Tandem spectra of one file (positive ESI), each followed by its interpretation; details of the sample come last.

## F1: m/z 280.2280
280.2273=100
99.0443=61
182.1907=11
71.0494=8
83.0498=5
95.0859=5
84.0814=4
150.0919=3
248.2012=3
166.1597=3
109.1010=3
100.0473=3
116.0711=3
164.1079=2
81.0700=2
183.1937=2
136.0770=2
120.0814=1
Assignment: Ion formula C17H30NO2+; adduct and structure open. (p = 0.99). tR 9.0 min.
Annotated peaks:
- 280.2273 C17H30NO2+ (precursor)
- 248.2012 C16H26NO+ loss of CH4O
- 182.1907 C12H24N+ loss of C5H6O2
- 166.1597 C11H20N+ loss of C6H10O2
- 150.0919 C9H12NO+ loss of C8H18O
- 116.0711 C5H10NO2+ loss of C12H20
- 109.1010 C8H13+ loss of C9H17NO2
- 99.0443 C5H7O2+ loss of C12H23N
- 95.0859 C7H11+ loss of C10H19NO2
- 84.0814 C5H10N+ loss of C12H20O2
- 83.0498 C5H7O+ loss of C12H23NO
- 71.0494 C4H7O+

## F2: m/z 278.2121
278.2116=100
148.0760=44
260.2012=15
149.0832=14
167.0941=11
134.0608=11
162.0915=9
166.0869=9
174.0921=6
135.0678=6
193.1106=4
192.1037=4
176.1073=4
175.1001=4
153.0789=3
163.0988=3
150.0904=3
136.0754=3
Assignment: Ion formula C17H28NO2+; adduct and structure open. (p = 1.00). tR 8.6 min.
Annotated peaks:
- 278.2116 C17H28NO2+ (precursor)
- 260.2012 C17H26NO+ loss of H2O
- 176.1073 C11H14NO+ loss of C6H14O
- 167.0941 C9H13NO2+•
- 166.0869 C9H12NO2+ loss of C8H16
- 162.0915 C10H12NO+ loss of C7H16O
- 149.0832 C9H11NO+•
- 148.0760 C9H10NO+ loss of C8H18O
- 136.0754 C8H10NO+ loss of C9H18O
- 135.0678 C8H9NO+•
- 134.0608 C8H8NO+ loss of C9H20O

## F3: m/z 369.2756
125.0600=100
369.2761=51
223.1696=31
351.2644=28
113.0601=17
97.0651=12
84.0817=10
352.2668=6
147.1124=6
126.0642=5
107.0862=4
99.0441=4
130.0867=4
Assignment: Likely formula C20H36N2O4 ([M+H]+, ion C20H37N2O4+). (p = 0.77). tR 8.6 min.
Annotated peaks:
- 369.2761 C20H37N2O4+ (precursor)
- 351.2644 C20H35N2O3+ loss of H2O
- 223.1696 C14H23O2+ loss of C6H14N2O2
- 147.1124 C6H15N2O2+
- 130.0867 C6H12NO2+
- 125.0600 C7H9O2+
- 113.0601 C6H9O2+
- 107.0862 C8H11+
- 99.0441 C5H7O2+
- 97.0651 C6H9O+
- 84.0817 C5H10N+

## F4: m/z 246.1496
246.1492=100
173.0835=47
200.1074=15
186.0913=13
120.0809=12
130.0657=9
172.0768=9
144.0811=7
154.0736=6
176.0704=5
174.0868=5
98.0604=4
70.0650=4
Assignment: Likely formula C15H19NO2 ([M+H]+, ion C15H20NO2+). Likely class: Quinolines and derivatives. (p = 0.98). tR 8.0 min.
Annotated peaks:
- 246.1492 C15H20NO2+ (precursor)
- 200.1074 C13H14NO+ loss of C2H6O
- 186.0913 C12H12NO+ loss of C3H8O
- 176.0704 C10H10NO2+ loss of C5H10
- 173.0835 C11H11NO+•
- 172.0768 C11H10NO+ loss of C4H10O
- 144.0811 C10H10N+ loss of C5H10O2
- 130.0657 C9H8N+ loss of C6H12O2
- 120.0809 C8H10N+ loss of C7H10O2
- 98.0604 C5H8NO+ loss of C10H12O
- 70.0650 C4H8N+ loss of C11H12O2

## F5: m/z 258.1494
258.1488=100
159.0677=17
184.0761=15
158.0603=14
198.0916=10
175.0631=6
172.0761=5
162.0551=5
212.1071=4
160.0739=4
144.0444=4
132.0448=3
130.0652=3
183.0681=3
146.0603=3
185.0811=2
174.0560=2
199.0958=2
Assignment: C16H20NO2+ fits the precursor and fragments; [M+H]+ of C16H19NO2. Structure not assigned. tR 8.5 min.
Annotated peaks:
- 258.1488 C16H20NO2+ (precursor)
- 212.1071 C14H14NO+ loss of C2H6O
- 198.0916 C13H12NO+ loss of C3H8O
- 184.0761 C12H10NO+ loss of C4H10O
- 183.0681 C12H9NO+•
- 175.0631 C10H9NO2+•
- 174.0560 C10H8NO2+ loss of C6H12
- 172.0761 C11H10NO+ loss of C5H10O
- 162.0551 C9H8NO2+ loss of C7H12
- 159.0677 C10H9NO+•
- 158.0603 C10H8NO+ loss of C6H12O
- 146.0603 C9H8NO+ loss of C7H12O
- 144.0444 C9H6NO+ loss of C7H14O
- 132.0448 C8H6NO+ loss of C8H14O
- 130.0652 C9H8N+ loss of C7H12O2

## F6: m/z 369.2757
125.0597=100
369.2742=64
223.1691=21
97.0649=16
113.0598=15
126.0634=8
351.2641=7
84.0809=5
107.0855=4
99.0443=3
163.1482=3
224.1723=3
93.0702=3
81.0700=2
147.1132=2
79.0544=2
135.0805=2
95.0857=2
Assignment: Likely formula C20H36N2O4 ([M+H]+, ion C20H37N2O4+). (p = 0.77). tR 8.4 min.
Annotated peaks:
- 369.2742 C20H37N2O4+ (precursor)
- 351.2641 C20H35N2O3+ loss of H2O
- 223.1691 C14H23O2+ loss of C6H14N2O2
- 125.0597 C7H9O2+
- 113.0598 C6H9O2+
- 107.0855 C8H11+
- 97.0649 C6H9O+
- 84.0809 C5H10N+

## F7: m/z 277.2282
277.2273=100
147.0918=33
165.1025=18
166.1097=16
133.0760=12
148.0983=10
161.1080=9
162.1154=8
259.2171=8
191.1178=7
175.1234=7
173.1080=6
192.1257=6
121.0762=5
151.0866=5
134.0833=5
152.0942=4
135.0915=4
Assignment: Ion formula C17H29N2O+; adduct and structure open. (p = 0.92). tR 8.8 min.
Annotated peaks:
- 277.2273 C17H29N2O+ (precursor)
- 259.2171 C17H27N2+ loss of H2O
- 192.1257 C11H16N2O+•
- 191.1178 C11H15N2O+ loss of C6H14
- 175.1234 C11H15N2+ loss of C6H14O
- 166.1097 C9H14N2O+•
- 165.1025 C9H13N2O+ loss of C8H16
- 162.1154 C10H14N2+•
- 161.1080 C10H13N2+ loss of C7H16O
- 152.0942 C8H12N2O+•
- 151.0866 C8H11N2O+ loss of C9H18
- 147.0918 C9H11N2+ loss of C8H18O
- 135.0915 C8H11N2+ loss of C9H18O
- 134.0833 C8H10N2+•
- 133.0760 C8H9N2+ loss of C9H20O
- 121.0762 C7H9N2+ loss of C10H20O

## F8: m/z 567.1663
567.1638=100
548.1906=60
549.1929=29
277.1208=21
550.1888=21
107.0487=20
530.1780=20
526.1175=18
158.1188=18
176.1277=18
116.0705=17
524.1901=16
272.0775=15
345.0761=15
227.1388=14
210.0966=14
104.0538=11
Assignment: Unknown. tR 8.2 min.

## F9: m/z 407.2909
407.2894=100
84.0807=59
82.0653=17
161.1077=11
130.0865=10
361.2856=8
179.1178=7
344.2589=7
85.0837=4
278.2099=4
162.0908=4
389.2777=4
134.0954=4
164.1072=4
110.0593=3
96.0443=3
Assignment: Likely formula C23H38N2O4 ([M+H]+, ion C23H39N2O4+). (p = 0.72). tR 8.8 min.
Annotated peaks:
- 407.2894 C23H39N2O4+ (precursor)
- 361.2856 C22H37N2O2+ loss of CH2O2
- 344.2589 C22H34NO2+ loss of CH5NO2
- 179.1178 C10H15N2O+
- 164.1072 C10H14NO+
- 162.0908 C10H12NO+
- 161.1077 C10H13N2+
- 130.0865 C6H12NO2+
- 110.0593 C6H8NO+
- 96.0443 C5H6NO+
- 84.0807 C5H10N+
- 82.0653 C5H8N+

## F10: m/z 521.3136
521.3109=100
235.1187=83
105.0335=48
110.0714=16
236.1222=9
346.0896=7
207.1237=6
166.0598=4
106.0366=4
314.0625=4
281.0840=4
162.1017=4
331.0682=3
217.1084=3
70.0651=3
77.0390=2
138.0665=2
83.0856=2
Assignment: Unassigned. tR 8.7 min.

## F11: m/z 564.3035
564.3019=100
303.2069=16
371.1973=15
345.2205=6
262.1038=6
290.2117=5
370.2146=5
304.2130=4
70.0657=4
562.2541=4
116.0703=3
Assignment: Unassigned. tR 8.0 min.

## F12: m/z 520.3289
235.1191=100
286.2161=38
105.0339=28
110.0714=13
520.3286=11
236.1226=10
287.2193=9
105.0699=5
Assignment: No annotation. tR 8.7 min.

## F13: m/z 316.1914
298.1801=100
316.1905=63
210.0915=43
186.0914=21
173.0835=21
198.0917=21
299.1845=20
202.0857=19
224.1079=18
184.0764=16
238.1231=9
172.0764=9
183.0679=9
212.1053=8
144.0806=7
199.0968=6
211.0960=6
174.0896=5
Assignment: Likely formula C19H25NO3 ([M+H]+, ion C19H26NO3+). (p = 0.92). tR 8.8 min.
Annotated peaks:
- 316.1905 C19H26NO3+ (precursor)
- 298.1801 C19H24NO2+ loss of H2O
- 238.1231 C16H16NO+ loss of C3H10O2
- 202.0857 C12H12NO2+ loss of C7H14O
- 198.0917 C13H12NO+ loss of C6H14O2
- 186.0914 C12H12NO+ loss of C7H14O2
- 184.0764 C12H10NO+ loss of C7H16O2
- 173.0835 C11H11NO+•
- 172.0764 C11H10NO+ loss of C8H16O2
- 144.0806 C10H10N+ loss of C9H16O3

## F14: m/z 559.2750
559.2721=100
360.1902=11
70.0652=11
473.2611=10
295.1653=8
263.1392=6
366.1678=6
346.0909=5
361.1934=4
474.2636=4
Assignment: No confident match or formula. tR 8.4 min.

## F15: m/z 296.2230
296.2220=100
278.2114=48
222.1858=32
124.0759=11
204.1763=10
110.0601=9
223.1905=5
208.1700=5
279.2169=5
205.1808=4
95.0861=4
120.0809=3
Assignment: Ion formula C17H30NO3+; adduct and structure open. (p = 0.99). tR 8.4 min.
Annotated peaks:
- 296.2220 C17H30NO3+ (precursor)
- 278.2114 C17H28NO2+ loss of H2O
- 222.1858 C14H24NO+ loss of C3H6O2
- 208.1700 C13H22NO+ loss of C4H8O2
- 124.0759 C7H10NO+ loss of C10H20O2
- 120.0809 C8H10N+ loss of C9H20O3
- 110.0601 C6H8NO+ loss of C11H22O2
- 95.0861 C7H11+

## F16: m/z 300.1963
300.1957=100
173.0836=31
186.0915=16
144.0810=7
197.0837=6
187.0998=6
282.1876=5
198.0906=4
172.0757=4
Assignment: Likely formula C19H25NO2 ([M+H]+, ion C19H26NO2+). Likely class: Quinolines and derivatives. (p = 0.99). tR 9.1 min.
Structure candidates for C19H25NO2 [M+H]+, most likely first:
- 1-hydroxy-3-methyl-2-[(E)-non-2-enyl]quinolin-4-one, CCCCCCC=CCc1c(C)c(=O)c2ccccc2n1O (0.30)
- 2-[(E)-1-hydroxynon-2-enyl]-3-methyl-1H-quinolin-4-one, CCCCCCC=CC(O)c1[nH]c2ccccc2c(=O)c1C (0.05)
- CCCCCCC(=O)CCc1[nH]c2ccccc2c(=O)c1C (in silico) (0.03)
- not listed (0.62)
Annotated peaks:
- 300.1957 C19H26NO2+ (precursor)
- 197.0837 C13H11NO+•
- 187.0998 C12H13NO+•
- 186.0915 C12H12NO+ loss of C7H14O
- 173.0836 C11H11NO+•
- 172.0757 C11H10NO+ loss of C8H16O
- 144.0810 C10H10N+ loss of C9H16O2

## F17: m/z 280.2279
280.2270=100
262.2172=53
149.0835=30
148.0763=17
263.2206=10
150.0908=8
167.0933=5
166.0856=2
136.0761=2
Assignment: Likely formula C17H29NO2 ([M+H]+, ion C17H30NO2+). (p = 0.88). tR 8.5 min.
Annotated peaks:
- 280.2270 C17H30NO2+ (precursor)
- 262.2172 C17H28NO+ loss of H2O
- 166.0856 C9H12NO2+ loss of C8H18
- 150.0908 C9H12NO+ loss of C8H18O
- 149.0835 C9H11NO+•
- 148.0763 C9H10NO+ loss of C8H20O

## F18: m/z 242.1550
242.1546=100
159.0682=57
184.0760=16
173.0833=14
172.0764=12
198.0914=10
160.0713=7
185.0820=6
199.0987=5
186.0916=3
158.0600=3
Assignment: Ion formula C16H20NO+; adduct and structure open. Likely class: Quinolines and derivatives. (p = 1.00). tR 8.3 min.
Annotated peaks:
- 242.1546 C16H20NO+ (precursor)
- 198.0914 C13H12NO+ loss of C3H8
- 186.0916 C12H12NO+ loss of C4H8
- 184.0760 C12H10NO+ loss of C4H10
- 173.0833 C11H11NO+•
- 172.0764 C11H10NO+ loss of C5H10
- 159.0682 C10H9NO+•
- 158.0600 C10H8NO+ loss of C6H12

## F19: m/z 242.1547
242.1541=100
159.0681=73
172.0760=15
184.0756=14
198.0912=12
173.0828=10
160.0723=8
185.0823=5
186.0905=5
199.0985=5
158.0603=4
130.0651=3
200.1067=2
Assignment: Ion formula C16H20NO+; adduct and structure open. Likely class: Quinolines and derivatives. (p = 1.00). tR 8.3 min.
Annotated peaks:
- 242.1541 C16H20NO+ (precursor)
- 198.0912 C13H12NO+ loss of C3H8
- 184.0756 C12H10NO+ loss of C4H10
- 172.0760 C11H10NO+ loss of C5H10
- 159.0681 C10H9NO+•
- 158.0603 C10H8NO+ loss of C6H12
- 130.0651 C9H8N+ loss of C7H12O

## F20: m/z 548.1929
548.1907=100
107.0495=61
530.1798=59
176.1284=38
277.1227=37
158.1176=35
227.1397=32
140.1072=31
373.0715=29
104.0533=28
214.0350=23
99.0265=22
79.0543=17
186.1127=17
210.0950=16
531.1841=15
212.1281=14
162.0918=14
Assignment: Likely formula C23H37N3O6S3 ([M+H]+, ion C23H38N3O6S3+). Likely class: Peptidomimetics. (p = 0.98). tR 8.0 min.
Annotated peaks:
- 548.1907 C23H38N3O6S3+ (precursor)
- 373.0715 C15H21N2O3S3+ loss of C8H17NO3
- 227.1397 C11H19N2O3+
- 212.1281 C11H18NO3+
- 210.0950 C11H16NOS+
- 186.1127 C9H16NO3+
- 176.1284 C8H18NO3+
- 162.0918 C10H12NO+
- 158.1176 C8H16NO2+
- 140.1072 C8H14NO+
- 107.0495 C7H7O+
- 104.0533 C4H10NS+
- 99.0265 C5H7S+
- 79.0543 C6H7+

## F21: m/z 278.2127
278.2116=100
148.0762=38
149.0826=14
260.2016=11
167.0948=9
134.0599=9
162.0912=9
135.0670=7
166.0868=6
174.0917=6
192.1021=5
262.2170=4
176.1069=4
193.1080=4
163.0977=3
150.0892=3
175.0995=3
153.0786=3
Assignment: Ion formula C17H28NO2+; adduct and structure open. (p = 1.00). tR 8.6 min.
Annotated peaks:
- 278.2116 C17H28NO2+ (precursor)
- 260.2016 C17H26NO+ loss of H2O
- 192.1021 C11H14NO2+ loss of C6H14
- 176.1069 C11H14NO+ loss of C6H14O
- 167.0948 C9H13NO2+•
- 166.0868 C9H12NO2+ loss of C8H16
- 162.0912 C10H12NO+ loss of C7H16O
- 148.0762 C9H10NO+ loss of C8H18O
- 134.0599 C8H8NO+ loss of C9H20O

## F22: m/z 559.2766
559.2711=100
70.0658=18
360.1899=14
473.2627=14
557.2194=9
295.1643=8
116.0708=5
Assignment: No confident match or formula. tR 8.4 min.

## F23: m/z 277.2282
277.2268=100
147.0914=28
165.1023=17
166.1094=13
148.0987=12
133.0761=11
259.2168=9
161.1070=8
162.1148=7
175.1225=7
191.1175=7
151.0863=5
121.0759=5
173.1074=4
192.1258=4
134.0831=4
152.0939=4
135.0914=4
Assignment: Ion formula C17H29N2O+; adduct and structure open. (p = 0.92). tR 8.7 min.
Annotated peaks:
- 277.2268 C17H29N2O+ (precursor)
- 259.2168 C17H27N2+ loss of H2O
- 192.1258 C11H16N2O+•
- 191.1175 C11H15N2O+ loss of C6H14
- 175.1225 C11H15N2+ loss of C6H14O
- 166.1094 C9H14N2O+•
- 165.1023 C9H13N2O+ loss of C8H16
- 162.1148 C10H14N2+•
- 161.1070 C10H13N2+ loss of C7H16O
- 152.0939 C8H12N2O+•
- 151.0863 C8H11N2O+ loss of C9H18
- 147.0914 C9H11N2+ loss of C8H18O
- 135.0914 C8H11N2+ loss of C9H18O
- 134.0831 C8H10N2+•
- 133.0761 C8H9N2+ loss of C9H20O
- 121.0759 C7H9N2+ loss of C10H20O

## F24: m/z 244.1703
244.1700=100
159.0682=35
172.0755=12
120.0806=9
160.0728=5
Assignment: C16H21NO, seen as [M+H]+; assigned to HHQ, CCCCCCCc1cc(=O)c2ccccc2[nH]1. Likely class: Quinolines and derivatives. (p = 0.98). tR 8.7 min.
Structure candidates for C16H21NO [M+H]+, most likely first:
- HHQ, CCCCCCCc1cc(=O)c2ccccc2[nH]1 (0.98)
- not listed (0.02)
Annotated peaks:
- 244.1700 C16H22NO+ (precursor)
- 172.0755 C11H10NO+ (piece *CCc1cc(=O)c2ccccc2[nH]1)
- 159.0682 C10H9NO+•
- 120.0806 C8H10N+ loss of C8H12O

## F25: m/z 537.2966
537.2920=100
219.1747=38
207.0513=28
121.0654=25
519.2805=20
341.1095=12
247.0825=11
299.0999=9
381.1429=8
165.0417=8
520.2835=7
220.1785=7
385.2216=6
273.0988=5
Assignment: No confident match or formula. tR 8.9 min.

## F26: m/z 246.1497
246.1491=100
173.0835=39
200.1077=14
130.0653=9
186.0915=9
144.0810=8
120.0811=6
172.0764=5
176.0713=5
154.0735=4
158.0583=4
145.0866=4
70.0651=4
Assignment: Likely formula C15H19NO2 ([M+H]+, ion C15H20NO2+). Likely class: Quinolines and derivatives. (p = 0.97). tR 8.1 min.
Annotated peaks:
- 246.1491 C15H20NO2+ (precursor)
- 200.1077 C13H14NO+ loss of C2H6O
- 186.0915 C12H12NO+ loss of C3H8O
- 176.0713 C10H10NO2+ loss of C5H10
- 173.0835 C11H11NO+•
- 172.0764 C11H10NO+ loss of C4H10O
- 144.0810 C10H10N+ loss of C5H10O2
- 130.0653 C9H8N+ loss of C6H12O2
- 120.0811 C8H10N+ loss of C7H10O2
- 70.0651 C4H8N+ loss of C11H12O2

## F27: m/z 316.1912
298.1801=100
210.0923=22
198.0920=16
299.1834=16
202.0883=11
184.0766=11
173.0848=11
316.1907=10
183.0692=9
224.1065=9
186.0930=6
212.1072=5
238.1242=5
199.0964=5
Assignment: Likely formula C19H25NO3 ([M+H]+, ion C19H26NO3+). (p = 0.91). tR 8.1 min.
Annotated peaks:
- 316.1907 C19H26NO3+ (precursor)
- 298.1801 C19H24NO2+ loss of H2O
- 212.1072 C14H14NO+ loss of C5H12O2
- 198.0920 C13H12NO+ loss of C6H14O2
- 184.0766 C12H10NO+ loss of C7H16O2
- 173.0848 C11H11NO+•

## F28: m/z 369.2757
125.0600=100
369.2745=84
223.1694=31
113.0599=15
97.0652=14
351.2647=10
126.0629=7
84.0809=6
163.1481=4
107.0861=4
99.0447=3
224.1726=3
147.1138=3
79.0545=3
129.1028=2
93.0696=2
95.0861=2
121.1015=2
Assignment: Likely formula C20H36N2O4 ([M+H]+, ion C20H37N2O4+). (p = 0.77). tR 8.4 min.
Annotated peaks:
- 369.2745 C20H37N2O4+ (precursor)
- 351.2647 C20H35N2O3+ loss of H2O
- 223.1694 C14H23O2+ loss of C6H14N2O2
- 163.1481 C12H19+
- 125.0600 C7H9O2+
- 113.0599 C6H9O2+
- 97.0652 C6H9O+
- 84.0809 C5H10N+

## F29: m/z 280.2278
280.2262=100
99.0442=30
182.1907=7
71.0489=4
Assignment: Ion formula C17H30NO2+; adduct and structure open. (p = 0.99). tR 9.0 min.
Annotated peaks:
- 280.2262 C17H30NO2+ (precursor)
- 182.1907 C12H24N+ loss of C5H6O2
- 99.0442 C5H7O2+ loss of C12H23N
- 71.0489 C4H7O+

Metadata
Organism or sample type: Burkholderia
Mass spectrometer: impact
Extract: solid-phase extraction
Strain: Burkholderia multivorans CF-1
Time: 24 h
Medium: LB
Data set: Burkholderia trimethoprim LB
Keywords: Burkholderia, Trimethoprim
Repository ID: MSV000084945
